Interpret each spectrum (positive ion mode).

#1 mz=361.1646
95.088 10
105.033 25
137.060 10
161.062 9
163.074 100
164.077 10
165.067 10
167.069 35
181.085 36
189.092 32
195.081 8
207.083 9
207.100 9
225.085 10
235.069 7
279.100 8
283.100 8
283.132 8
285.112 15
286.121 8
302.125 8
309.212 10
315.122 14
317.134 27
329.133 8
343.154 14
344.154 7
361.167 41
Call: Ion formula C20H25O6+; adduct and structure open. Retention 166 s.

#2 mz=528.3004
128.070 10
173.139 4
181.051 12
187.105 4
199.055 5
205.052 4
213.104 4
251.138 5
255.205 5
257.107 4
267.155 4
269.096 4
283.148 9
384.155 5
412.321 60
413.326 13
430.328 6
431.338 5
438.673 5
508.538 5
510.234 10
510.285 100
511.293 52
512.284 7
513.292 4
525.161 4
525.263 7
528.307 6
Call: Ion C27H46NO7S+, likely [M+H]+ of C27H45NO7S; structure open. Retention 182 s.

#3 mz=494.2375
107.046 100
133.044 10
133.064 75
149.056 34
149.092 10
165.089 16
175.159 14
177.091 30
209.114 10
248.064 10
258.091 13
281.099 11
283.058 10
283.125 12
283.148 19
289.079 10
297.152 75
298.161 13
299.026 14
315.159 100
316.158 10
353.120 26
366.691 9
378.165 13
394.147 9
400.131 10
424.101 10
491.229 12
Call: Ion formula C25H36NO9+; adduct and structure open. Retention 185 s.

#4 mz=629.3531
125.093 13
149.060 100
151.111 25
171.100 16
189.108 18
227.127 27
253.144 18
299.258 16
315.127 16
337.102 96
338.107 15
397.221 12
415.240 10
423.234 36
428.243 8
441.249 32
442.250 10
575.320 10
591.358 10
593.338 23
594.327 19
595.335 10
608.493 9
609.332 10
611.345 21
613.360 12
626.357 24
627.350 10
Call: Formula only (level 4): C31H45FN8O5, [M+H]+. Retention 323 s.

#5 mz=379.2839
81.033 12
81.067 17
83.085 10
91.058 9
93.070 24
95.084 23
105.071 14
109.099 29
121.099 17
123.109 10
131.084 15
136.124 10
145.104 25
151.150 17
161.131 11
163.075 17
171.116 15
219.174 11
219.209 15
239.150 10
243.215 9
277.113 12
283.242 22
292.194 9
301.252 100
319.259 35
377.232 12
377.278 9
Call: Ion formula C23H39O4+; adduct and structure open. Retention 355 s.

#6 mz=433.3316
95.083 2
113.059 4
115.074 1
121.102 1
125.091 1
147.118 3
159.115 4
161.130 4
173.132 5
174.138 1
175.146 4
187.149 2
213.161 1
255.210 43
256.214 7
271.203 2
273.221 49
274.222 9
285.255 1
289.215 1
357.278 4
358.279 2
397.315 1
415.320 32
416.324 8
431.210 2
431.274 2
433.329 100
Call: Ion C27H45O4+, likely [M+H]+ of C27H44O4; structure open. Retention 376 s.

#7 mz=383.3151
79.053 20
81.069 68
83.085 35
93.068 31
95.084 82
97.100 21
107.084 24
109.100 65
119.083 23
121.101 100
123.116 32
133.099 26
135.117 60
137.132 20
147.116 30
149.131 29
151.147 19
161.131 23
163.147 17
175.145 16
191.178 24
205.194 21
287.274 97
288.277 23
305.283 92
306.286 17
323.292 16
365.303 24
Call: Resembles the [M+H]+ spectrum of Avocadene 2-acetate (C=CCCCCCCCCCCCC(O)CC(CO)OC(C)=O, m/z 329.2686); the precursor differs by +C4H6. Likely C23H42O4, observed as [M+H]+. The scaffold is a hypothesis. Retention 431 s.

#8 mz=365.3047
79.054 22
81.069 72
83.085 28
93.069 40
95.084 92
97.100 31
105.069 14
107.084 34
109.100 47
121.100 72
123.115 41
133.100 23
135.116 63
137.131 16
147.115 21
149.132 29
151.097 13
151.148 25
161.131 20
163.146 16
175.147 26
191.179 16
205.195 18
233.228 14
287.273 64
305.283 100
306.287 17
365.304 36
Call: Ion formula C23H41O3+; adduct and structure open. Retention 432 s.

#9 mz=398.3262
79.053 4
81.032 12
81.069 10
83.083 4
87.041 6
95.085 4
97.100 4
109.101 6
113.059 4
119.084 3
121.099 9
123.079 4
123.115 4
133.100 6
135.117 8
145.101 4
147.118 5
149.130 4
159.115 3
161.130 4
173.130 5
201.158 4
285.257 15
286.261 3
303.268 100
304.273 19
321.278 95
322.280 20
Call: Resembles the [M+NH4]+ spectrum of 1-Naphthalenepentanoic acid, decahydro-5-(methoxycarbonyl)-beta,5,8a-trimethyl-2-methylene- (C=C1CCC2C(C)(C(=O)OC)CCCC2(C)C1CCC(C)CC(=O)O, m/z 368.2795); the precursor differs by +C2H6. Formula C23H40O4, [M+NH4]+. The link is tentative. Retention 438 s.

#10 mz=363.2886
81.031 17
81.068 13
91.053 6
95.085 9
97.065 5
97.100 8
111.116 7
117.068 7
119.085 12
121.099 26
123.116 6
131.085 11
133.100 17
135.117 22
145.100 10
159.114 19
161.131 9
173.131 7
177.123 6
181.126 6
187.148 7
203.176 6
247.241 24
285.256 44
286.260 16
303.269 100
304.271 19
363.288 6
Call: Ion formula C23H39O3+; adduct and structure open. Retention 438 s.

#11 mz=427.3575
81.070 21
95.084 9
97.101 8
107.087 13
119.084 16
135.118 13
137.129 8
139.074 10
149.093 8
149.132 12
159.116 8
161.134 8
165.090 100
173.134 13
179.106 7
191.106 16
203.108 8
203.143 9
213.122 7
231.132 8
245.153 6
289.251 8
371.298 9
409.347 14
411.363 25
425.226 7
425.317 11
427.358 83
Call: Ion formula C29H47O2+; adduct and structure open. Retention 444 s.
Possible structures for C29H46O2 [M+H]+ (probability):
- CC(C)=CCCC(C)=CCCC(C)CCCC1(C)CCc2c(C)c(O)c(C)c(C)c2O1: 19%
- CC(=O)OC1=CCC2(C)C(=C1)CCC1C2CCC2(C)C(C(C)CCCC(C)C)CCC12: 11%
- CC(=O)C1=C(O)C=C2CCC3C(CCC4(C)C(C(C)CCCC(C)C)CCC34)C2(C)C1: 7%
- CC(=O)OC1=CC2CCC3C(CCC4(C)C(C(C)CCCC(C)C)CCC34)C2(C)C=C1: 5%
- other: 58%

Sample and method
Source: Homo sapiens
Mass spectrometer: maXis
Study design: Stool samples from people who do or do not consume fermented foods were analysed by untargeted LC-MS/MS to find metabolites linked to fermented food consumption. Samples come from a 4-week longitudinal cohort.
Run details: material: feces
Dataset: Danone fermentation study
Repository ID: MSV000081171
